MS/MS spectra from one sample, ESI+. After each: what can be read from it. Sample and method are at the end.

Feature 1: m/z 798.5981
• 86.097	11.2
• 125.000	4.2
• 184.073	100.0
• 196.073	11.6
Best ion formula, uncertain: C45H85NO8P+. Elutes at 14.3 min.
Assigned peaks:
  86.097 = C5H12N+
  125.000 = C2H6O4P+
  184.073 = C5H15NO4P+
  196.073 = C6H15NO4P+

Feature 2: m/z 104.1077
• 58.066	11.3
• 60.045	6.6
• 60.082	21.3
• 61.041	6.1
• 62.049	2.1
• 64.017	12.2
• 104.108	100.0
The ion is C5H14NO+. Likely class: Organonitrogen compounds. May be an in-source fragment. Elutes at 14.8 min.
Assigned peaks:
  58.066 = C3H8N+ loss of C2H6O
  60.045 = C2H6NO+ loss of C3H8
  60.082 = C3H10N+ loss of C2H4O
  104.108 = C5H14NO+ precursor

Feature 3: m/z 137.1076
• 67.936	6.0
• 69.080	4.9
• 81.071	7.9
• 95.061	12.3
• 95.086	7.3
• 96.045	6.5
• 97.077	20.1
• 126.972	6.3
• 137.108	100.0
Ion C8H13N2+, likely [M+H]+ of C8H12N2; structure open. Elutes at 14.5 min.
Assigned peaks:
  81.071 = C6H9+ loss of C2H4N2
  95.061 = C5H7N2+ loss of C3H6
  95.086 = C7H11+ loss of CH2N2
  97.077 = C5H9N2+ loss of C3H4
  137.108 = C8H13N2+ precursor
Candidates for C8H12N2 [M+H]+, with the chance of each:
  11% 3,5-dimethyl-1-prop-2-enylpyrazole, C=CCn1nc(C)cc1C
  6% 4,5-dimethyl-1-prop-1-en-2-ylpyrazole, C=C(C)n1ncc(C)c1C
  6% 2-[(1E,3E)-penta-1,3-dienyl]-4,5-dihydro-1H-imidazole, CC=CC=CC1=NCCN1
  77% something else

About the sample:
Sample origin: Equus caballus
Method: dd-MS2 acquisition
Material: blood plasma
Health: equine metabolic syndrome (EMS treated group)
Dataset: Metabolomics Workbench ST000244 - GNPS - Metabolomic Diagnosis in Horse
Accession: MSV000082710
